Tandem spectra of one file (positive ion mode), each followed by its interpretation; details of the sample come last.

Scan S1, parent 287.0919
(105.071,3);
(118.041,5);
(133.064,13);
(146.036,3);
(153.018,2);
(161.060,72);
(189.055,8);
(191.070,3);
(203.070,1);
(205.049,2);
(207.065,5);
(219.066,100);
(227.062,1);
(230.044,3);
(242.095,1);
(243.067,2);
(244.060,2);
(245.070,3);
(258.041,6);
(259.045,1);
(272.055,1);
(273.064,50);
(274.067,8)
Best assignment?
Composition C16H15O5+; not identified further. (p = 1.00). Observed at 4.7 min.
Peak assignments: m/z 219.066 C12H11O4+ (loss of C4H4O) | m/z 207.065 C11H11O4+ (loss of C5H4O) | m/z 189.055 C11H9O3+ (loss of C5H6O2) | m/z 161.060 C10H9O2+ | m/z 133.064 C9H9O+

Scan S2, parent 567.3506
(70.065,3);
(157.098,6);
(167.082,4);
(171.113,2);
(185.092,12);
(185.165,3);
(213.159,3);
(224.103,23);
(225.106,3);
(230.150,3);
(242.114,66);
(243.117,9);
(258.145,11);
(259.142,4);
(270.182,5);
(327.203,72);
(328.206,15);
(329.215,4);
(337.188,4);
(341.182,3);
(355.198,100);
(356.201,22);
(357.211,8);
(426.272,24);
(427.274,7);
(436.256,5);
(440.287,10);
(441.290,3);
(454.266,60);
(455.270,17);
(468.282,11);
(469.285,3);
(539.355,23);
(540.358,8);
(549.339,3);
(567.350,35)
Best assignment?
Ion C27H47N6O7+, likely [M+H]+ of C27H46N6O7; structure open. Likely class: Carboxylic acids and derivatives. (p = 1.00). Observed at 4.7 min.
Ranked candidates for C27H46N6O7 [M+H]+: Cyclo(glycylleucylvalylleucylprolylseryl), CC(C)CC1N=C(O)C(C(C)C)N=C(O)C(CC(C)C)N=C(O)CN=C(O)C(CO)N=C(O)C2CCCN2C1=O: 0.09 | CCC(C)C1NC(=O)CNC(=O)C(CO)NC(=O)C2CCCN2C(=O)C(C(C)CC)NC(=O)C(C(C)C)NC1=O (in silico): 0.06 | none of these: 0.85
Peak assignments: m/z 567.350 C27H47N6O7+ (precursor) | m/z 539.355 C26H47N6O6+ (loss of CO) | m/z 468.282 C22H38N5O6+ (loss of C5H9NO) | m/z 454.266 C21H36N5O6+ | m/z 440.287 C21H38N5O5+ | m/z 436.256 C21H34N5O5+ | m/z 426.272 C20H36N5O5+ | m/z 355.198 C16H27N4O5+ | m/z 337.188 C16H25N4O4+ | m/z 327.203 C15H27N4O4+ | m/z 270.182 C13H24N3O3+ | m/z 258.145 C11H20N3O4+ | m/z 242.114 C10H16N3O4+ | m/z 224.103 C10H14N3O3+ | m/z 185.092 C8H13N2O3+ | m/z 157.098 C7H13N2O2+

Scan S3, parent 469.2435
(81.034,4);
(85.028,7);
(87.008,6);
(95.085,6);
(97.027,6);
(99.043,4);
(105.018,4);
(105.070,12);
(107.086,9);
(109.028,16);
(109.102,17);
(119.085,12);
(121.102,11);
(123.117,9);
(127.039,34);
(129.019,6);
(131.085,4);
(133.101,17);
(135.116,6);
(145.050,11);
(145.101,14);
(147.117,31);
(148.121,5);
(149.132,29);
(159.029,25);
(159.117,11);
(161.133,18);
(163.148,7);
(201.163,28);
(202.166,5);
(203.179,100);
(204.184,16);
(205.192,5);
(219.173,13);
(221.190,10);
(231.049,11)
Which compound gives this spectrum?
Composition C24H37O9+; not identified further. (p = 0.97). Observed at 4.6 min.
Peak assignments: m/z 231.049 C9H11O7+ | m/z 221.190 C15H25O+ | m/z 219.173 C15H23O+ | m/z 203.179 C15H23+ | m/z 201.163 C15H21+ | m/z 163.148 C12H19+ | m/z 161.133 C12H17+ | m/z 159.117 C12H15+ | m/z 159.029 C6H7O5+ | m/z 149.132 C11H17+ | m/z 147.117 C11H15+ | m/z 145.101 C11H13+ | m/z 145.050 C6H9O4+ | m/z 135.116 C10H15+ | m/z 133.101 C10H13+ | m/z 129.019 C5H5O4+ | m/z 127.039 C6H7O3+ | m/z 123.117 C9H15+ | m/z 121.102 C9H13+ | m/z 119.085 C9H11+ | m/z 109.102 C8H13+ | m/z 109.028 C6H5O2+ | m/z 107.086 C8H11+ | m/z 105.070 C8H9+ | m/z 105.018 C3H5O4+ | m/z 95.085 C7H11+ | m/z 87.008 C3H3O3+ | m/z 85.028 C4H5O2+

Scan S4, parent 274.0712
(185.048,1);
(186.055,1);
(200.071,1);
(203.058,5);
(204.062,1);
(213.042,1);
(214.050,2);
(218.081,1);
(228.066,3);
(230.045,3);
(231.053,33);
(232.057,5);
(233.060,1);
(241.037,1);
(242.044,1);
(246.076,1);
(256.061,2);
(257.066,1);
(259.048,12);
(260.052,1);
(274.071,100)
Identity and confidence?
Ion C14H12NO5+, likely [M+H]+ of C14H11NO5; structure open. (p = 0.99). Observed at 4.6 min.
Peak assignments: m/z 274.071 C14H12NO5+ (precursor) | m/z 259.048 C13H9NO5+• | m/z 256.061 C14H10NO4+ (loss of H2O) | m/z 242.044 C13H8NO4+ (loss of CH4O) | m/z 231.053 C12H9NO4+• | m/z 230.045 C12H8NO4+ (loss of C2H4O) | m/z 228.066 C13H10NO3+ (loss of CH2O2) | m/z 214.050 C12H8NO3+ (loss of C2H4O2) | m/z 203.058 C11H9NO3+•

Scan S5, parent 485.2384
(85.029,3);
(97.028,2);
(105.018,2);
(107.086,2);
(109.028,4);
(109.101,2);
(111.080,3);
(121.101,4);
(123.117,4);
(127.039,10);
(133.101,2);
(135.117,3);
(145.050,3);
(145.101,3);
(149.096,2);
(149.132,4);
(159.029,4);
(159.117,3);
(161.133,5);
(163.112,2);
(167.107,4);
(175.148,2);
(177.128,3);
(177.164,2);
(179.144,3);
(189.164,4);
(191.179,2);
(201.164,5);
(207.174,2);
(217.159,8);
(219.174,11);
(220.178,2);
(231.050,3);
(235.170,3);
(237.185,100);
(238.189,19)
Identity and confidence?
Composition C24H37O10+; not identified further. (p = 0.99). Observed at 4.6 min.
Peak assignments: m/z 237.185 C15H25O2+ | m/z 219.174 C15H23O+ | m/z 217.159 C15H21O+ | m/z 201.164 C15H21+ | m/z 161.133 C12H17+ | m/z 127.039 C6H7O3+ | m/z 123.117 C9H15+

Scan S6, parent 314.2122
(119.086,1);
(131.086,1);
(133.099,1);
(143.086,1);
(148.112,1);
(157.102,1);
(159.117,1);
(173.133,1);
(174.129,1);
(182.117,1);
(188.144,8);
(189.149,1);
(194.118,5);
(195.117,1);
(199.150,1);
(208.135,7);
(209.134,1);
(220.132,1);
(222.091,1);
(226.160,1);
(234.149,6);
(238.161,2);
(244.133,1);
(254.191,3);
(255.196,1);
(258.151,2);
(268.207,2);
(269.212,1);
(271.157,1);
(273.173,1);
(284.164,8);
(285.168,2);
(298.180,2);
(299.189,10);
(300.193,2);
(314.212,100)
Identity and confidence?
Composition C20H28NO2+; not identified further. (p = 0.90). Observed at 4.6 min.
Peak assignments: m/z 314.212 C20H28NO2+ (precursor) | m/z 299.189 C19H25NO2+• | m/z 298.180 C19H24NO2+ (loss of CH4) | m/z 284.164 C18H22NO2+ (loss of C2H6) | m/z 271.157 C17H21NO2+• | m/z 254.191 C18H24N+ (loss of C2H4O2) | m/z 244.133 C15H18NO2+ (loss of C5H10) | m/z 234.149 C14H20NO2+ (loss of C6H8) | m/z 220.132 C13H18NO2+ (loss of C7H10) | m/z 195.117 C15H15+ | m/z 194.118 C11H16NO2+ | m/z 188.144 C13H18N+ | m/z 182.117 C10H16NO2+ | m/z 173.133 C13H17+ | m/z 159.117 C12H15+ | m/z 157.102 C12H13+ | m/z 148.112 C10H14N+ | m/z 143.086 C11H11+ | m/z 131.086 C10H11+ | m/z 119.086 C9H11+

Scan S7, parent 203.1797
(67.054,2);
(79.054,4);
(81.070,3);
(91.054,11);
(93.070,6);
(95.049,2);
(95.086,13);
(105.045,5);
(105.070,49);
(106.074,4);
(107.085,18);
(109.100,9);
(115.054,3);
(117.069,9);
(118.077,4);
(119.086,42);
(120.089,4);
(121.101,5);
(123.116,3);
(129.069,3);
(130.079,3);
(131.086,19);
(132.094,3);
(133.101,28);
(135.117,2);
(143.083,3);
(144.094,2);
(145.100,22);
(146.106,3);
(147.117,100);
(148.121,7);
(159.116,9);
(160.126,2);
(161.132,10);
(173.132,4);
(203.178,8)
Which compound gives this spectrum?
Composition C15H23+; not identified further. (p = 1.00). Observed at 4.6 min.
Peak assignments: m/z 203.178 C15H23+ (precursor) | m/z 173.132 C13H17+ (loss of C2H6) | m/z 161.132 C12H17+ (loss of C3H6) | m/z 159.116 C12H15+ (loss of C3H8) | m/z 147.117 C11H15+ (loss of C4H8) | m/z 145.100 C11H13+ (loss of C4H10) | m/z 133.101 C10H13+ (loss of C5H10) | m/z 131.086 C10H11+ (loss of C5H12) | m/z 121.101 C9H13+ (loss of C6H10) | m/z 119.086 C9H11+ (loss of C6H12) | m/z 117.069 C9H9+ (loss of C6H14) | m/z 109.100 C8H13+ (loss of C7H10) | m/z 107.085 C8H11+ (loss of C7H12) | m/z 105.070 C8H9+ (loss of C7H14) | m/z 95.086 C7H11+ | m/z 93.070 C7H9+ | m/z 91.054 C7H7+

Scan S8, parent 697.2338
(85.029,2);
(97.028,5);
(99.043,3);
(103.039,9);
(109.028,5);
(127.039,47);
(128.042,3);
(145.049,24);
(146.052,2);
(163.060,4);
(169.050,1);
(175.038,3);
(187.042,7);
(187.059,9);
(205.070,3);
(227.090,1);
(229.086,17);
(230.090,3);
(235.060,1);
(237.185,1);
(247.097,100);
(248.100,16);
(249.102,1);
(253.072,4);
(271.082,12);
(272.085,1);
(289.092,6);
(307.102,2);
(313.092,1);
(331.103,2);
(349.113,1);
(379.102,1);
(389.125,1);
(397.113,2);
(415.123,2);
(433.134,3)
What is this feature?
Ion C32H41O17+, likely [M+H]+ of C32H40O17; structure open. (p = 0.94). Observed at 4.6 min.
Peak assignments: m/z 289.092 C12H17O8+ | m/z 271.082 C12H15O7+ | m/z 247.097 C14H15O4+ | m/z 229.086 C14H13O3+ | m/z 163.060 C6H11O5+ | m/z 145.049 C6H9O4+ | m/z 127.039 C6H7O3+ | m/z 109.028 C6H5O2+ | m/z 103.039 C4H7O3+ | m/z 97.028 C5H5O2+

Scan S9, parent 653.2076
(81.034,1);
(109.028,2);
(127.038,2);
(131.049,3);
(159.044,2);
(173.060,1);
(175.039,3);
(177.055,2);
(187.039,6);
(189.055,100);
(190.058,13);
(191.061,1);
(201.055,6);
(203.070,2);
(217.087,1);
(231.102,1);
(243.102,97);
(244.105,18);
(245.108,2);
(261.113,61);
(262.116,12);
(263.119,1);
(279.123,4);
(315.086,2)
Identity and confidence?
Composition C30H37O16+; not identified further. (p = 0.93). Observed at 4.4 min.
Peak assignments: m/z 261.113 C15H17O4+ | m/z 243.102 C15H15O3+ | m/z 201.055 C12H9O3+ | m/z 189.055 C11H9O3+ | m/z 187.039 C11H7O3+

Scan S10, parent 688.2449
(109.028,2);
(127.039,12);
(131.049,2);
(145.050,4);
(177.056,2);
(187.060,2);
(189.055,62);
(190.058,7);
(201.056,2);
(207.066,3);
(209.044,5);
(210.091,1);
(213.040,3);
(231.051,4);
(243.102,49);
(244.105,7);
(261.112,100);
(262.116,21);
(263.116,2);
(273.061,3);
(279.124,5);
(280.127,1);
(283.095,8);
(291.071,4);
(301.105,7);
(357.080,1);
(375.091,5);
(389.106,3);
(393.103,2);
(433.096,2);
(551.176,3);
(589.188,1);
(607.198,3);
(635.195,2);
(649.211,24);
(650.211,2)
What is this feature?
Ion C30H42NO17+, likely [M+NH4]+ of C30H38O17; structure open. (p = 0.98). Observed at 4.4 min.
Peak assignments: m/z 375.091 C15H19O11+ | m/z 291.071 C11H15O9+ | m/z 279.124 C15H19O5+ | m/z 261.112 C15H17O4+ | m/z 243.102 C15H15O3+ | m/z 209.044 C10H9O5+ | m/z 189.055 C11H9O3+ | m/z 127.039 C6H7O3+

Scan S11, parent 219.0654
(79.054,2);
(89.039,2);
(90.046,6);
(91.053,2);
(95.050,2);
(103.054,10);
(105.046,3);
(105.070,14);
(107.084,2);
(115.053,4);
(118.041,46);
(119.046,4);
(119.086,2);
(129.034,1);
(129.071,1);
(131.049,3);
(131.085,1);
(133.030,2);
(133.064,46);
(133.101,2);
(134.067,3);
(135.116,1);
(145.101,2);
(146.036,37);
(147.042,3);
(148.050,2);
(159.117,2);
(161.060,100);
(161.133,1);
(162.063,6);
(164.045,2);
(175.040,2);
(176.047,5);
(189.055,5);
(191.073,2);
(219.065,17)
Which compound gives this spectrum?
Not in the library, but it fragments like Anhydrobrazilic Acid (COc1ccc2c(=O)c(CC(=O)O)coc2c1) offset by -15.9949 = -O. Ion C12H11O4+, neutral C12H10O4. Suggests one oxygen fewer (a deoxy form). The formula is firmer than the structure. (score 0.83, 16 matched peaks). Observed at 4.7 min.
Peak assignments: m/z 219.065 C12H11O4+ (precursor) | m/z 189.055 C11H9O3+ (loss of CH2O) | m/z 161.060 C10H9O2+ (loss of C2H2O2) | m/z 146.036 C9H6O2+• | m/z 133.064 C9H9O+ (loss of C3H2O3) | m/z 129.034 C9H5O+ (loss of C3H6O3) | m/z 118.041 C8H6O+• | m/z 115.053 C9H7+ | m/z 105.070 C8H9+ | m/z 103.054 C8H7+ | m/z 89.039 C7H5+

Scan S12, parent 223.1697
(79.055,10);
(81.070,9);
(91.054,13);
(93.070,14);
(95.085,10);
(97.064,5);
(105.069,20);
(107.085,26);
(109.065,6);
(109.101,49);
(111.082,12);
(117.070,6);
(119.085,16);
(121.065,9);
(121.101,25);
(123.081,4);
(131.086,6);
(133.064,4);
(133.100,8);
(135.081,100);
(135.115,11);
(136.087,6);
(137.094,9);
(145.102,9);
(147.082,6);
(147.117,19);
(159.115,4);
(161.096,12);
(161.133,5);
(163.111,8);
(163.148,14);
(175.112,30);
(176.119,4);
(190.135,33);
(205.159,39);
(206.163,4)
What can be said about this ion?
Ion C14H23O2+, likely [M+H]+ of C14H22O2; structure open. (p = 0.94). Observed at 4.5 min.
Peak assignments: m/z 205.159 C14H21O+ (loss of H2O) | m/z 190.135 C13H18O+• | m/z 175.112 C12H15O+ (loss of C2H8O) | m/z 163.148 C12H19+ (loss of C2H4O2) | m/z 163.111 C11H15O+ (loss of C3H8O) | m/z 161.133 C12H17+ (loss of C2H6O2) | m/z 161.096 C11H13O+ (loss of C3H10O) | m/z 147.117 C11H15+ (loss of C3H8O2) | m/z 145.102 C11H13+ (loss of C3H10O2) | m/z 135.081 C9H11O+ (loss of C5H12O) | m/z 133.100 C10H13+ (loss of C4H10O2) | m/z 123.081 C8H11O+ | m/z 121.101 C9H13+ | m/z 121.065 C8H9O+ | m/z 119.085 C9H11+ | m/z 117.070 C9H9+ | m/z 109.101 C8H13+ | m/z 109.065 C7H9O+ | m/z 107.085 C8H11+ | m/z 105.069 C8H9+ | m/z 95.085 C7H11+ | m/z 93.070 C7H9+ | m/z 91.054 C7H7+ | m/z 81.070 C6H9+ | m/z 79.055 C6H7+

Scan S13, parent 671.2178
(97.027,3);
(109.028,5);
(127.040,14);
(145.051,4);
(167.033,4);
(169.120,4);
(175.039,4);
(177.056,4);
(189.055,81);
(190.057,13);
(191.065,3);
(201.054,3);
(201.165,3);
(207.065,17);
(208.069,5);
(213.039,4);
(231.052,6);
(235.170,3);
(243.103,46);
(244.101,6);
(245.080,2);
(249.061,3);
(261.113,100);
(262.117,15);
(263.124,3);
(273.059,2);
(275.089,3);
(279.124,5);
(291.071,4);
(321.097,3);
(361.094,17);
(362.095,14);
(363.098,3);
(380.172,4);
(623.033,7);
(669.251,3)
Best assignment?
Ion C30H39O17+, likely [M+H]+ of C30H38O17; structure open. (p = 0.96). Observed at 4.5 min.
Peak assignments: m/z 291.071 C11H15O9+ | m/z 261.113 C15H17O4+ | m/z 213.039 C9H9O6+ | m/z 207.065 C11H11O4+ | m/z 189.055 C11H9O3+ | m/z 175.039 C10H7O3+ | m/z 109.028 C6H5O2+

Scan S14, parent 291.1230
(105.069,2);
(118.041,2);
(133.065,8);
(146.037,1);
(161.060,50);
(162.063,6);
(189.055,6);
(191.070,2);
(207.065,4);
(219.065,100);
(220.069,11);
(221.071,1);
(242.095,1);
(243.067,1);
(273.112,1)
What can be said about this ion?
Ion C16H19O5+, likely [M+H]+ of C16H18O5; structure open. Likely class: Coumarins and derivatives. (p = 0.84). Observed at 4.6 min.
Ranked candidates: Isosibiricin, COc1cc(OC)c2ccc(=O)oc2c1CC(=O)C(C)C as [M+H]+: 0.10 | Sibiricin, COc1cc(OC)c2ccc(=O)oc2c1CC1OC1(C)C as [M+H]+: 0.04 | Isomexoticin, COc1cc(OC)c2ccc(=O)oc2c1CC(O)C(C)(C)O as [M+H-H2O]+: 0.03 | none of these: 0.83
Peak assignments: m/z 219.065 C12H11O4+ (loss of C4H8O) | m/z 207.065 C11H11O4+ (loss of C5H8O) | m/z 189.055 C11H9O3+ | m/z 161.060 C10H9O2+ | m/z 133.065 C9H9O+

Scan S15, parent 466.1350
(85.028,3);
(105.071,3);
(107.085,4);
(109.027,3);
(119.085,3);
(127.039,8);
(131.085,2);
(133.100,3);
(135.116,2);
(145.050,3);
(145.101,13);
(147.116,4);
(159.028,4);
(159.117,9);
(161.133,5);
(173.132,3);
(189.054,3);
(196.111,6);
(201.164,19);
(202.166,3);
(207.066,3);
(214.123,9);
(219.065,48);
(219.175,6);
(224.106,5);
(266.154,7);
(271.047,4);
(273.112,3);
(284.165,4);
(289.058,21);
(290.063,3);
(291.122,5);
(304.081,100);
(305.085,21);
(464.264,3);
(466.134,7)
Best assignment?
Ion C21H24NO11+, likely [M+H]+ of C21H23NO11; structure open. (p = 0.97). Observed at 4.4 min.
Peak assignments: m/z 466.134 C21H24NO11+ (precursor) | m/z 304.081 C15H14NO6+ | m/z 291.122 C16H19O5+ | m/z 289.058 C14H11NO6+• | m/z 266.154 C18H20NO+ | m/z 219.065 C12H11O4+ | m/z 214.123 C14H16NO+ | m/z 201.164 C15H21+ | m/z 161.133 C12H17+ | m/z 159.117 C12H15+ | m/z 147.116 C11H15+ | m/z 145.101 C11H13+ | m/z 127.039 C6H7O3+

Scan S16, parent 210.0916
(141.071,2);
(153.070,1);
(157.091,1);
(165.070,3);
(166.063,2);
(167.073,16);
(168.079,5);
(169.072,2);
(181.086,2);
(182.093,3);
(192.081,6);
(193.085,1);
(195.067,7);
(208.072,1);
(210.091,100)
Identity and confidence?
Ion C14H12NO+, likely [M+H]+ of C14H11NO; structure open. (p = 0.94). Observed at 4.5 min.
Ranked candidates for C14H11NO [M+H]+: 10-Methyl-9(10H)-acridone, Cn1c2ccccc2c(=O)c2ccccc21: 0.13 | none of these: 0.87
Peak assignments: m/z 210.091 C14H12NO+ (precursor) | m/z 195.067 C13H9NO+• | m/z 192.081 C14H10N+ (loss of H2O) | m/z 167.073 C12H9N+• | m/z 165.070 C13H9+ (loss of CH3NO) | m/z 153.070 C12H9+ (loss of C2H3NO) | m/z 141.071 C11H9+ (loss of C3H3NO)

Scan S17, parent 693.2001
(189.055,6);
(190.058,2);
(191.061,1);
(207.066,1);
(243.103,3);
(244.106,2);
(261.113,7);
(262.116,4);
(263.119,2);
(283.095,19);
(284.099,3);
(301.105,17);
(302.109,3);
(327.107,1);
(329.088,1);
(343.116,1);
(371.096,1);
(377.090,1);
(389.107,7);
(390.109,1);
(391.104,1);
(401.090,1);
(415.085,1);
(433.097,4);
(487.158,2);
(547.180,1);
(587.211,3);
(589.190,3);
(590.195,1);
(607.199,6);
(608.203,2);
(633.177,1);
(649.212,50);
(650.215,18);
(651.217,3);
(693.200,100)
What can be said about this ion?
Ion C30H38NaO17+, likely [M+Na]+ of C30H38O17; structure open. (p = 0.97). Observed at 4.4 min.
Peak assignments: m/z 693.200 C30H38NaO17+ (precursor) | m/z 649.212 C29H38NaO15+ (loss of CO2) | m/z 607.199 C27H36NaO14+ (loss of C3H2O3) | m/z 587.211 C28H36NaO12+ | m/z 487.158 C23H28NaO10+ | m/z 301.105 C15H18NaO5+ | m/z 283.095 C15H16NaO4+ | m/z 261.113 C15H17O4+ | m/z 189.055 C11H9O3+

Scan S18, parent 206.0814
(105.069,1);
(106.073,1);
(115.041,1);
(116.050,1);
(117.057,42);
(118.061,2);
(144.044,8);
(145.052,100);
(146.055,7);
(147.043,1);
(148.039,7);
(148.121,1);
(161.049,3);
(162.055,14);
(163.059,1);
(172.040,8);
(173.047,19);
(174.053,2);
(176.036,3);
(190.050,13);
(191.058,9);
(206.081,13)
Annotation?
Level 3: related to the [M+CH3CN+H]+ ion of 3-ethyl-6-hydroxyphthalide, CCC1OC(=O)c2cc(O)ccc21, with -CH2 (-14.0157 Da). That gives C9H8O3 ([M+CH3CN+H]+). Probably one CH2 fewer (demethylated form or lower homolog); the site is not known. The formula is firmer than the structure. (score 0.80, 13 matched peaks). Observed at 4.4 min.
Peak assignments: m/z 206.081 C11H12NO3+ (precursor) | m/z 190.050 C10H8NO3+ (loss of CH4) | m/z 173.047 C10H7NO2+• | m/z 172.040 C10H6NO2+ (loss of CH6O) | m/z 162.055 C9H8NO2+ (loss of C2H4O) | m/z 148.039 C8H6NO2+ (loss of C3H6O) | m/z 145.052 C9H7NO+• | m/z 144.044 C9H6NO+ (loss of C2H6O2) | m/z 117.057 C8H7N+• | m/z 116.050 C8H6N+ (loss of C3H6O3)

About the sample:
Source given for the study: food metagenome
Instrument: maXis
Extract: ethanol
Method: dilution 1x
Title: GFOP - Food - Plate16 fruit/veg
